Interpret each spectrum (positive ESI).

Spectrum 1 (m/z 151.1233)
mz 80.050 relInt 3 assignment C5H6N+; mz 82.014 relInt 3; mz 86.993 relInt 2; mz 94.065 relInt 3 assignment C6H8N+; mz 100.024 relInt 3; mz 106.065 relInt 3 assignment C7H8N+; mz 108.081 relInt 3 assignment C7H10N+; mz 110.009 relInt 4; mz 110.060 relInt 4; mz 123.092 relInt 10 assignment C7H11N2+; mz 124.076 relInt 4; mz 128.019 relInt 6; mz 134.097 relInt 10 assignment C9H12N+; mz 151.123 relInt 100 assignment precursor
Call: The ion is C9H15N2+. RT 1.0 min.

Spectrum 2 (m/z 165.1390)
mz 70.065 relInt 39 assignment C4H8N+; mz 94.029 relInt 10; mz 94.065 relInt 15 assignment C6H8N+; mz 96.081 relInt 12 assignment C6H10N+; mz 107.049 relInt 73; mz 108.081 relInt 35 assignment C7H10N+; mz 120.081 relInt 7 assignment C8H10N+; mz 134.097 relInt 100 assignment C9H12N+; mz 137.108 relInt 10 assignment C8H13N2+; mz 138.092 relInt 17; mz 147.056 relInt 12; mz 148.076 relInt 7; mz 148.113 relInt 14 assignment C10H14N+; mz 165.139 relInt 39 assignment precursor
Call: The ion is C10H17N2+. RT 1.0 min.
Chance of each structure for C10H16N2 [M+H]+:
- 1-methyl-2-(1-methylpyrrolidin-2-yl)pyrrole, CN1CCCC1c1cccn1C: 10%
- other: 90%

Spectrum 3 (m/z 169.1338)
mz 70.066 relInt 100 assignment C4H8N+; mz 81.070 relInt 19 assignment C6H9+; mz 86.097 relInt 13 assignment C5H12N+; mz 109.065 relInt 36 assignment C7H9O+; mz 111.044 relInt 14; mz 123.081 relInt 16 assignment C8H11O+; mz 124.076 relInt 28 assignment C7H10NO+; mz 127.087 relInt 18 assignment C6H11N2O+; mz 141.103 relInt 11 assignment C7H13N2O+; mz 151.075 relInt 8; mz 151.087 relInt 8; mz 151.123 relInt 7 assignment C9H15N2+; mz 152.072 relInt 8; mz 169.134 relInt 39 assignment precursor
Call: The ion is C9H17N2O+. RT 1.1 min.

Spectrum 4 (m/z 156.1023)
mz 70.066 relInt 11 assignment C4H8N+; mz 72.081 relInt 9 assignment C4H10N+; mz 82.065 relInt 7 assignment C5H8N+; mz 86.097 relInt 69 assignment C5H12N+; mz 98.060 relInt 11 assignment C5H8NO+; mz 110.060 relInt 18 assignment C6H8NO+; mz 112.076 relInt 9 assignment C6H10NO+; mz 114.055 relInt 7 assignment C5H8NO2+; mz 114.092 relInt 32 assignment C6H12NO+; mz 124.076 relInt 20 assignment C7H10NO+; mz 125.071 relInt 13; mz 128.119 relInt 12; mz 138.092 relInt 70 assignment C8H12NO+; mz 156.102 relInt 100 assignment precursor
Call: Ion C8H14NO2+, likely [M+H]+ of C8H13NO2; structure open. RT 1.0 min.

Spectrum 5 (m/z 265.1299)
mz 70.066 relInt 40 assignment C4H8N+; mz 80.050 relInt 7 assignment C5H6N+; mz 84.081 relInt 5 assignment C5H10N+; mz 94.029 relInt 18 assignment C5H4NO+; mz 115.087 relInt 100 assignment C5H11N2O+; mz 116.090 relInt 4; mz 123.056 relInt 14 assignment C6H7N2O+; mz 124.076 relInt 5 assignment C7H10NO+; mz 127.087 relInt 5 assignment C6H11N2O+; mz 137.108 relInt 4; mz 151.051 relInt 19 assignment C7H7N2O2+; mz 155.082 relInt 5 assignment C7H11N2O2+; mz 172.109 relInt 10 assignment C7H14N3O2+; mz 248.103 relInt 3
Call: Ion C12H17N4O3+, likely [M+H]+ of C12H16N4O3; structure open. Likely class: Carboxylic acids and derivatives. RT 1.1 min.

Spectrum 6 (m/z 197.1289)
mz 70.066 relInt 81 assignment C4H8N+; mz 94.029 relInt 41 assignment C5H4NO+; mz 112.076 relInt 49 assignment C6H10NO+; mz 124.076 relInt 28 assignment C7H10NO+; mz 137.071 relInt 23 assignment C7H9N2O+; mz 138.092 relInt 30 assignment C8H12NO+; mz 151.050 relInt 20; mz 151.087 relInt 38 assignment C8H11N2O+; mz 152.071 relInt 29 assignment C8H10NO2+; mz 152.107 relInt 41 assignment C9H14NO+; mz 179.082 relInt 55; mz 179.118 relInt 24 assignment C10H15N2O+; mz 180.102 relInt 57 assignment C10H14NO2+; mz 197.128 relInt 100 assignment precursor
Call: The ion is C10H17N2O2+. RT 1.1 min.

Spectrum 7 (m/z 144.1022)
mz 70.066 relInt 100 assignment C4H8N+; mz 71.049 relInt 14 assignment C4H7O+; mz 84.081 relInt 8 assignment C5H10N+; mz 84.960 relInt 40; mz 85.065 relInt 21 assignment C5H9O+; mz 86.097 relInt 35 assignment C5H12N+; mz 102.092 relInt 6 assignment C5H12NO+; mz 112.076 relInt 17 assignment C6H10NO+; mz 113.060 relInt 4; mz 126.092 relInt 3; mz 127.076 relInt 4; mz 144.102 relInt 30 assignment precursor
Call: The ion is C7H14NO2+. RT 1.1 min.

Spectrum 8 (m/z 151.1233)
mz 58.066 relInt 41 assignment C3H8N+; mz 72.081 relInt 38 assignment C4H10N+; mz 82.065 relInt 29 assignment C5H8N+; mz 84.081 relInt 53 assignment C5H10N+; mz 94.065 relInt 42 assignment C6H8N+; mz 99.092 relInt 100 assignment C5H11N2+; mz 100.076 relInt 29; mz 110.060 relInt 27; mz 111.080 relInt 31; mz 111.092 relInt 50 assignment C6H11N2+; mz 124.076 relInt 30; mz 126.092 relInt 42; mz 136.076 relInt 42; mz 140.035 relInt 80
Call: The ion is C9H15N2+. RT 1.0 min.

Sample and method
Source: Homo sapiens
MS platform: Q Exactive
Treatment: hydrogen peroxide bleaching
Method: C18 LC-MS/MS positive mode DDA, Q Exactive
Material: tooth crown (enamel and dentin)
Title: phase 3 300 human teeth samples
Keywords: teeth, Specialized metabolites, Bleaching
